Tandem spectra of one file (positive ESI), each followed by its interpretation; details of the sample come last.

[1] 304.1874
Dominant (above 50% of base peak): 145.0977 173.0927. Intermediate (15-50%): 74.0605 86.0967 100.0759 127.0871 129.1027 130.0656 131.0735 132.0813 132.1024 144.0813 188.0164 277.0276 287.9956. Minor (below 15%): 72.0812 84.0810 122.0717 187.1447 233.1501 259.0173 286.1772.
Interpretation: Ion C13H26N3O5+, likely [M+H]+ of C13H25N3O5; structure open. Observed at 64 s.
Candidates for C13H25N3O5 [M+H]+, with the chance of each: Ala-Thr-Leu, CC(C)CC(NC(=O)C(NC(=O)C(C)N)C(C)O)C(=O)O (8%); Ala-Thr-Ile, CCC(C)C(NC(=O)C(NC(=O)C(C)N)C(C)O)C(=O)O (5%); something else (87%)
Peaks: 72.0812: C4H10N+; 74.0605: C3H8NO+; 84.0810: C5H10N+; 86.0967: C5H12N+; 100.0759: C5H10NO+; 122.0717: C6H8N3+; 127.0871: C6H11N2O+; 129.1027: C6H13N2O+; 130.0656: C9H8N+; 131.0735: C9H9N+•; 132.0813: C9H10N+; 132.1024: C6H14NO2+; 144.0813: C10H10N+; 145.0977: C6H13N2O2+; 173.0927: C7H13N2O3+; 187.1447: C9H19N2O2+; 233.1501: C10H21N2O4+; 286.1772: C13H24N3O4+

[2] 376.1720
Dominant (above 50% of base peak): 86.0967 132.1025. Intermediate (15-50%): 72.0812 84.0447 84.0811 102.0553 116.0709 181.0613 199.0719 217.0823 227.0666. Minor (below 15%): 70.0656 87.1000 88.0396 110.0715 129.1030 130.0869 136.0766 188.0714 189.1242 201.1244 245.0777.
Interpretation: Ion C15H26N3O8+, likely [M+H]+ of C15H25N3O8; structure open. Class: Polypeptides. Observed at 65 s.
Candidates for C15H25N3O8 [M+H]+, with the chance of each: Glu-Asp-Ile, CCC(C)C(NC(=O)C(CC(=O)O)NC(=O)C(N)CCC(=O)O)C(=O)O (6%); Glu-Asp-Leu, CC(C)CC(NC(=O)C(CC(=O)O)NC(=O)C(N)CCC(=O)O)C(=O)O (4%); something else (90%)
Peaks: 70.0656: C4H8N+; 72.0812: C4H10N+; 84.0447: C4H6NO+; 84.0811: C5H10N+; 86.0967: C5H12N+; 88.0396: C3H6NO2+; 102.0553: C4H8NO2+; 110.0715: C5H8N3+; 116.0709: C5H10NO2+; 129.1030: C6H13N2O+; 130.0869: C6H12NO2+; 132.1025: C6H14NO2+; 136.0766: C8H10NO+; 181.0613: C8H9N2O3+; 188.0714: C11H10NO2+; 189.1242: C8H17N2O3+; 199.0719: C8H11N2O4+; 201.1244: C9H17N2O3+; 217.0823: C8H13N2O5+; 227.0666: C9H11N2O5+; 245.0777: C9H13N2O6+

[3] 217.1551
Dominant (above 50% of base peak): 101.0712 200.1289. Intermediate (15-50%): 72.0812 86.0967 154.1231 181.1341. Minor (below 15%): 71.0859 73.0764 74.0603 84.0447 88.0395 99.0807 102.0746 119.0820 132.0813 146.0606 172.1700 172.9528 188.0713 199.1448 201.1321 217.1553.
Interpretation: Ion C10H21N2O3+, likely [M+H]+ of C10H20N2O3; structure open. Class: Carboxylic acids and derivatives. Observed at 65 s.
Candidates for C10H20N2O3 [M+H]+, with the chance of each: CCCCCC(=O)NC(CCN)C(=O)O (in silico) (21%); something else (79%)
Peaks: 71.0859: C5H11+; 72.0812: C4H10N+; 73.0764: C3H9N2+; 74.0603: C3H8NO+; 84.0447: C4H6NO+; 86.0967: C5H12N+; 88.0395: C3H6NO2+; 99.0807: C6H11O+; 101.0712: C4H9N2O+; 119.0820: C4H11N2O2+; 132.0813: C9H10N+; 154.1231: C9H16NO+; 181.1341: C10H17N2O+; 199.1448: C10H19N2O2+; 200.1289: C10H18NO3+; 217.1553: precursor

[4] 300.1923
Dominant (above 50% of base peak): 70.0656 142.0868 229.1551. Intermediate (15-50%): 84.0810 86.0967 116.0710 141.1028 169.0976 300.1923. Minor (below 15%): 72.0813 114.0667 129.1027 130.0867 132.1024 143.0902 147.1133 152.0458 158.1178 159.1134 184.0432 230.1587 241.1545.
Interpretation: Composition C14H26N3O4+; not identified further. Observed at 65 s.
Peaks: 70.0656: C4H8N+; 72.0813: C4H10N+; 84.0810: C5H10N+; 86.0967: C5H12N+; 114.0667: C4H8N3O+; 116.0710: C5H10NO2+; 129.1027: C6H13N2O+; 130.0867: C6H12NO2+; 132.1024: C6H14NO2+; 141.1028: C7H13N2O+; 142.0868: C7H12NO2+; 147.1133: C6H15N2O2+; 152.0458: C6H6N3O2+; 158.1178: C8H16NO2+; 159.1134: C7H15N2O2+; 169.0976: C8H13N2O2+; 229.1551: C11H21N2O3+; 241.1545: C12H21N2O3+; 300.1923: precursor

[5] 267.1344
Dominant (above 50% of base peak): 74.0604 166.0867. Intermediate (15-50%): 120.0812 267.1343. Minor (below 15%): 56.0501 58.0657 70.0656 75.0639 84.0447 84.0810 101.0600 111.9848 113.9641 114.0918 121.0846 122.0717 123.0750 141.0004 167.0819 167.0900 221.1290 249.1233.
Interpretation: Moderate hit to H-Thr-Phe-OH, CC(O)C(N)C(=O)NC(Cc1ccccc1)C(=O)O; C13H18N2O4 as [M+H]+. The formula is firmer than the structure. Observed at 67 s.
Peaks: 56.0501: C3H6N+; 58.0657: C3H8N+; 70.0656: C4H8N+; 74.0604: C3H8NO+; 84.0447: C4H6NO+; 84.0810: C5H10N+; 120.0812: C8H10N+; 166.0867: C9H12NO2+; 221.1290: C12H17N2O2+; 249.1233: C13H17N2O3+; 267.1343: precursor

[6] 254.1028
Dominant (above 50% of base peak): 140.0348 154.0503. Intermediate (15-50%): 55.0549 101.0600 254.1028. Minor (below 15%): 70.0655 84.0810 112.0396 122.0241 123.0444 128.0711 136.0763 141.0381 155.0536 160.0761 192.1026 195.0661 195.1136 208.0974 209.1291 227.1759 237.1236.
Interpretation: Ion C12H16NO5+, likely [M+H]+ of C12H15NO5; structure open. Observed at 67 s.
Peaks: 55.0549: C4H7+; 70.0655: C4H8N+; 84.0810: C5H10N+; 101.0600: C5H9O2+; 112.0396: C5H6NO2+; 122.0241: C6H4NO2+; 123.0444: C7H7O2+; 128.0711: C6H10NO2+; 136.0763: C8H10NO+; 140.0348: C6H6NO3+; 154.0503: C7H8NO3+; 160.0761: C10H10NO+; 192.1026: C11H14NO2+; 195.0661: C10H11O4+; 208.0974: C11H14NO3+; 254.1028: precursor

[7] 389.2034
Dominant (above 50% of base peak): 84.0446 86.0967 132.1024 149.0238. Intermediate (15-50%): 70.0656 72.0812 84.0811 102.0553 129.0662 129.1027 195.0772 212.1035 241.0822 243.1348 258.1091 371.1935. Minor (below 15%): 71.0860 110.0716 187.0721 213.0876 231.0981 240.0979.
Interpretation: Ion C16H29N4O7+, likely [M+H]+ of C16H28N4O7; structure open. Observed at 67 s.
Candidates for C16H28N4O7 [M+H]+, with the chance of each: Glu-Gln-Leu, CC(C)CC(NC(=O)C(CCC(N)=O)NC(=O)C(N)CCC(=O)O)C(=O)O (18%); Gln-Glu-Leu, CC(C)CC(NC(=O)C(CCC(=O)O)NC(=O)C(N)CCC(N)=O)C(=O)O (6%); Glu-Gln-Ile, CCC(C)C(NC(=O)C(CCC(N)=O)NC(=O)C(N)CCC(=O)O)C(=O)O (4%); something else (72%)
Peaks: 70.0656: C4H8N+; 71.0860: C5H11+; 72.0812: C4H10N+; 84.0446: C4H6NO+; 84.0811: C5H10N+; 86.0967: C5H12N+; 102.0553: C4H8NO2+; 110.0716: C5H8N3+; 129.0662: C5H9N2O2+; 129.1027: C6H13N2O+; 132.1024: C6H14NO2+; 149.0238: C8H5O3+; 187.0721: C7H11N2O4+; 195.0772: C9H11N2O3+; 212.1035: C9H14N3O3+; 213.0876: C9H13N2O4+; 231.0981: C9H15N2O5+; 240.0979: C10H14N3O4+; 241.0822: C10H13N2O5+; 243.1348: C11H19N2O4+; 258.1091: C10H16N3O5+; 371.1935: C16H27N4O6+

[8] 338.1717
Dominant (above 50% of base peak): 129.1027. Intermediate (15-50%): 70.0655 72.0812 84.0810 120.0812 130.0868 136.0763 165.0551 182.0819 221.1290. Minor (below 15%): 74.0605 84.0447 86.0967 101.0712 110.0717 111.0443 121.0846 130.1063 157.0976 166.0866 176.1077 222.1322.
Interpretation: Ion C16H24N3O5+, likely [M+H]+ of C16H23N3O5; structure open. Observed at 68 s.
Candidates for C16H23N3O5 [M+H]+, with the chance of each: Gly-Val-Tyr, CC(C)C(NC(=O)CN)C(=O)NC(Cc1ccc(O)cc1)C(=O)O (19%); Val-Gly-Tyr, CC(C)C(N)C(=O)NCC(=O)NC(Cc1ccc(O)cc1)C(=O)O (4%); something else (77%)
Peaks: 70.0655: C4H8N+; 72.0812: C4H10N+; 74.0605: C3H8NO+; 84.0447: C4H6NO+; 84.0810: C5H10N+; 86.0967: C5H12N+; 101.0712: C4H9N2O+; 110.0717: C5H8N3+; 111.0443: C6H7O2+; 120.0812: C8H10N+; 129.1027: C6H13N2O+; 130.0868: C6H12NO2+; 136.0763: C8H10NO+; 157.0976: C7H13N2O2+; 165.0551: C9H9O3+; 166.0866: C9H12NO2+; 176.1077: C11H14NO+; 182.0819: C9H12NO3+; 221.1290: C12H17N2O2+

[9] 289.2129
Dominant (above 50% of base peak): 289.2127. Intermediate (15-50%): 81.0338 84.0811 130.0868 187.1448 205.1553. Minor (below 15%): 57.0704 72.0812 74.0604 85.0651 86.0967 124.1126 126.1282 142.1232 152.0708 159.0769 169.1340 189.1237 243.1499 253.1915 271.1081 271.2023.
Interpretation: Ion C14H29N2O4+, likely [M+H]+ of C14H28N2O4; structure open. Observed at 69 s.
Peaks: 57.0704: C4H9+; 72.0812: C4H10N+; 74.0604: C3H8NO+; 81.0338: C5H5O+; 84.0811: C5H10N+; 85.0651: C5H9O+; 86.0967: C5H12N+; 124.1126: C8H14N+; 126.1282: C8H16N+; 130.0868: C6H12NO2+; 142.1232: C8H16NO+; 152.0708: C8H10NO2+; 159.0769: C6H11N2O3+; 169.1340: C9H17N2O+; 187.1448: C9H19N2O2+; 189.1237: C8H17N2O3+; 205.1553: C9H21N2O3+; 253.1915: C14H25N2O2+; 271.2023: C14H27N2O3+; 289.2127: precursor

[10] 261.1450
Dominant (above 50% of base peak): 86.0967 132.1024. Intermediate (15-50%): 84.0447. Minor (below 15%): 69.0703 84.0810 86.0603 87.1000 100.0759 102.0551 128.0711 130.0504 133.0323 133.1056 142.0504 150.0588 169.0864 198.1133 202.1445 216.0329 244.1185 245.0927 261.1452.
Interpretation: C11H20N2O5, seen as [M+H]+. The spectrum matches gamma-Glutamylleucine, CC(C)CC(NC(=O)CCC(N)C(=O)O)C(=O)O (MSI level 2). A positional isomer or stereoisomer could give the same spectrum. Class: Carboxylic acids and derivatives. Observed at 70 s.
Peaks: 84.0447: C4H6NO+; 86.0603: C4H8NO+; 86.0967: C5H12N+; 102.0551: C4H8NO2+; 130.0504: C5H8NO3+; 132.1024: C6H14NO2+; 142.0504: C6H8NO3+; 169.0864: C9H13O3+; 198.1133: C10H16NO3+; 244.1185: C11H18NO5+; 261.1452: precursor

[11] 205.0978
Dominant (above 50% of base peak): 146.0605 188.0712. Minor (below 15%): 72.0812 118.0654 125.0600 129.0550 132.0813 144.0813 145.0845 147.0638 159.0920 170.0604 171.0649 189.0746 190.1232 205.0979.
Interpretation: Neutral formula C11H12N2O2 ([M+H]+); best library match Tryptophan, SMILES C(=O)(O)C(N)Cc1c[nH]c2ccccc12. The isomer O=C(O)CNCc1c[nH]c2ccccc12 fits about as well. (Organoheterocyclic compounds > Indoles and derivatives). Observed at 70 s.
Peaks: 118.0654: C8H8N+; 132.0813: C9H10N+; 144.0813: C10H10N+; 146.0605: C9H8NO+; 159.0920: C10H11N2+; 170.0604: C11H8NO+; 188.0712: C11H10NO2+; 205.0979: precursor

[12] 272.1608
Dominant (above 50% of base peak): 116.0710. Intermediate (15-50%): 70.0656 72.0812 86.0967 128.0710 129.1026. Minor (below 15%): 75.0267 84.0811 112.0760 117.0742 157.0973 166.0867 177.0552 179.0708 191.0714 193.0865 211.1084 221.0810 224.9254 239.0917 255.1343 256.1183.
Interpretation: Composition C12H22N3O4+; not identified further. Observed at 71 s.
Peaks: 70.0656: C4H8N+; 72.0812: C4H10N+; 84.0811: C5H10N+; 86.0967: C5H12N+; 112.0760: C6H10NO+; 116.0710: C5H10NO2+; 128.0710: C6H10NO2+; 129.1026: C6H13N2O+; 157.0973: C7H13N2O2+; 166.0867: C9H12NO2+; 179.0708: C10H11O3+; 193.0865: C11H13O3+; 211.1084: C10H15N2O3+; 255.1343: C12H19N2O4+

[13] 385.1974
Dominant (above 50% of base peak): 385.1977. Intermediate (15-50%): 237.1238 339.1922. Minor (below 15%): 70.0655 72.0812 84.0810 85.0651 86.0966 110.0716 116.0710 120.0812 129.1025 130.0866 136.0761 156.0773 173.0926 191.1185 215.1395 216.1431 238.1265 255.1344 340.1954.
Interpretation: Best formula C18H28N2O7 as [M+H]+; not identified further. Observed at 72 s.
Peaks: 70.0655: C4H8N+; 72.0812: C4H10N+; 84.0810: C5H10N+; 85.0651: C5H9O+; 86.0966: C5H12N+; 116.0710: C5H10NO2+; 120.0812: C8H10N+; 129.1025: C6H13N2O+; 130.0866: C6H12NO2+; 136.0761: C8H10NO+; 173.0926: C7H13N2O3+; 191.1185: C11H15N2O+; 215.1395: C10H19N2O3+; 237.1238: C12H17N2O3+; 255.1344: C12H19N2O4+; 339.1922: C17H27N2O5+; 385.1977: precursor

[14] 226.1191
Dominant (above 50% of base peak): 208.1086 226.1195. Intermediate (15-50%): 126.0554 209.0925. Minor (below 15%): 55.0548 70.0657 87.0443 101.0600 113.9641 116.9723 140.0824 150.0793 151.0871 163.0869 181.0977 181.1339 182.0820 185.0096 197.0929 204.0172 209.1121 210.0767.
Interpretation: Ion C10H16N3O3+, likely [M+H]+ of C10H15N3O3; structure open. Observed at 72 s.
Peaks: 55.0548: C4H7+; 87.0443: C4H7O2+; 101.0600: C5H9O2+; 126.0554: C6H8NO2+; 140.0824: C6H10N3O+; 151.0871: C8H11N2O+; 163.0869: C9H11N2O+; 181.0977: C9H13N2O2+; 182.0820: C9H12NO3+; 197.0929: C9H13N2O3+; 208.1086: C10H14N3O2+; 209.0925: C10H13N2O3+; 226.1195: precursor

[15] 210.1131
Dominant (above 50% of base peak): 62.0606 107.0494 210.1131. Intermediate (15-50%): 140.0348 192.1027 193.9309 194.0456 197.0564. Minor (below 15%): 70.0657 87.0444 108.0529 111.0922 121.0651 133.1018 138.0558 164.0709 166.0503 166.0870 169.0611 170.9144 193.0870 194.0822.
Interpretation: Ion C11H16NO3+, likely [M+H]+ of C11H15NO3; structure open. Observed at 72 s.
Candidates for C11H15NO3 [M+H]+, with the chance of each: N-(2-hydroxyethyl)-3-(4-hydroxyphenyl)propanamide, O=C(CCc1ccc(O)cc1)NCCO (14%); NCCOC(=O)CCc1ccc(O)cc1 (in silico) (11%); something else (75%)
Peaks: 62.0606: C2H8NO+; 70.0657: C4H8N+; 87.0444: C4H7O2+; 107.0494: C7H7O+; 121.0651: C8H9O+; 133.1018: C10H13+; 138.0558: C7H8NO2+; 140.0348: C6H6NO3+; 164.0709: C9H10NO2+; 166.0503: C8H8NO3+; 166.0870: C9H12NO2+; 192.1027: C11H14NO2+; 193.0870: C11H13O3+; 194.0822: C10H12NO3+; 210.1131: precursor

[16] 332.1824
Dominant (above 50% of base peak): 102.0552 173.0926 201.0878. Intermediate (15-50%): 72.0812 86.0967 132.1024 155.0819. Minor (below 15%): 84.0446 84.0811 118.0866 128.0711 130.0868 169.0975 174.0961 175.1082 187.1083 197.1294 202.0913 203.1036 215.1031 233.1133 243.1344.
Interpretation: Ion C14H26N3O6+, likely [M+H]+ of C14H25N3O6; structure open. Observed at 72 s.
Peaks: 72.0812: C4H10N+; 84.0446: C4H6NO+; 84.0811: C5H10N+; 86.0967: C5H12N+; 102.0552: C4H8NO2+; 118.0866: C5H12NO2+; 128.0711: C6H10NO2+; 130.0868: C6H12NO2+; 132.1024: C6H14NO2+; 155.0819: C7H11N2O2+; 169.0975: C8H13N2O2+; 173.0926: C7H13N2O3+; 175.1082: C7H15N2O3+; 187.1083: C8H15N2O3+; 197.1294: C10H17N2O2+; 201.0878: C8H13N2O4+; 203.1036: C8H15N2O4+; 215.1031: C9H15N2O4+; 233.1133: C9H17N2O5+; 243.1344: C11H19N2O4+

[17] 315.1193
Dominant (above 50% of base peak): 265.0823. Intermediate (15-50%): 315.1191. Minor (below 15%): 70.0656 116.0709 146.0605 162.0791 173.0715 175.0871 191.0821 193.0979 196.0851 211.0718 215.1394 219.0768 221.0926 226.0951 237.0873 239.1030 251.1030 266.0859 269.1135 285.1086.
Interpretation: Ion C13H19N2O7+, likely [M+H]+ of C13H18N2O7; structure open. Class: Carboxylic acids and derivatives. Observed at 73 s.
Candidates for C13H18N2O7 [M+H]+, with the chance of each: COC1=C(NC(CO)C(=O)O)C=C(CO)CC1=NCC(=O)O (in silico) (11%); something else (89%)
Peaks: 175.0871: C10H11N2O+; 191.0821: C10H11N2O2+; 211.0718: C9H11N2O4+; 219.0768: C11H11N2O3+; 239.1030: C11H15N2O4+; 265.0823: C12H13N2O5+; 269.1135: C12H17N2O5+; 285.1086: C12H17N2O6+; 315.1191: precursor

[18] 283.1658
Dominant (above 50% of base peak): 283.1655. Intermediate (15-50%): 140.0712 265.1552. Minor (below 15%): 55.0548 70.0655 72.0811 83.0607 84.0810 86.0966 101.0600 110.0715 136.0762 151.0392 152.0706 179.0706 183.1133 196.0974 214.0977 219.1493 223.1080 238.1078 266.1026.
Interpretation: Best ion formula, uncertain: C14H23N2O4+. Observed at 75 s.
Peaks: 55.0548: C4H7+; 70.0655: C4H8N+; 72.0811: C4H10N+; 83.0607: C4H7N2+; 84.0810: C5H10N+; 86.0966: C5H12N+; 101.0600: C5H9O2+; 136.0762: C8H10NO+; 140.0712: C7H10NO2+; 151.0392: C8H7O3+; 152.0706: C8H10NO2+; 179.0706: C10H11O3+; 183.1133: C9H15N2O2+; 196.0974: C10H14NO3+; 219.1493: C13H19N2O+; 223.1080: C11H15N2O3+; 238.1078: C12H16NO4+; 265.1552: C14H21N2O3+; 283.1655: precursor

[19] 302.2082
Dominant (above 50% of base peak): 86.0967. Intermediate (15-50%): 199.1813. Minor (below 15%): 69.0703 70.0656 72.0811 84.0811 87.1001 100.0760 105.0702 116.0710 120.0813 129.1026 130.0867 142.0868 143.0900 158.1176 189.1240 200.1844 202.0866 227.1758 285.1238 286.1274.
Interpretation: Ion C14H28N3O4+, likely [M+H]+ of C14H27N3O4; structure open. Observed at 77 s.
Peaks: 70.0656: C4H8N+; 72.0811: C4H10N+; 84.0811: C5H10N+; 86.0967: C5H12N+; 105.0702: C8H9+; 142.0868: C7H12NO2+; 189.1240: C8H17N2O3+; 199.1813: C11H23N2O+; 227.1758: C12H23N2O2+

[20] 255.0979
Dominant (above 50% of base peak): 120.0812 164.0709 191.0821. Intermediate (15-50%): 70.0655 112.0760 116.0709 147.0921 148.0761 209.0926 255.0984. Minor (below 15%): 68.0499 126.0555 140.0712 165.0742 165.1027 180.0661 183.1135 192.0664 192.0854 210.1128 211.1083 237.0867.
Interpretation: Composition C11H15N2O5+; not identified further. Class: Carboxylic acids and derivatives. Observed at 77 s.
Peaks: 68.0499: C4H6N+; 70.0655: C4H8N+; 112.0760: C6H10NO+; 116.0709: C5H10NO2+; 120.0812: C8H10N+; 126.0555: C6H8NO2+; 140.0712: C7H10NO2+; 147.0921: C9H11N2+; 148.0761: C9H10NO+; 164.0709: C9H10NO2+; 165.1027: C9H13N2O+; 180.0661: C9H10NO3+; 183.1135: C9H15N2O2+; 191.0821: C10H11N2O2+; 192.0664: C10H10NO3+; 209.0926: C10H13N2O3+; 211.1083: C10H15N2O3+; 237.0867: C11H13N2O4+; 255.0984: precursor

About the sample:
Species: Homo sapiens
Mass spectrometer: Q Exactive
Study design: NIST research-grade test materials of homogenized human fecal material (vegan and omnivore; lyophilized and aqueous) were analysed by untracked LC-MS/MS in positive mode. The design compares material types and sample preparation protocols, with blanks and QC mixes run alongside.
Material form: lyophilized
Material: feces
Extract: methanol-water (1:1)
Method: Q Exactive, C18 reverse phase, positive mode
Treatment: omnivore diet
Title: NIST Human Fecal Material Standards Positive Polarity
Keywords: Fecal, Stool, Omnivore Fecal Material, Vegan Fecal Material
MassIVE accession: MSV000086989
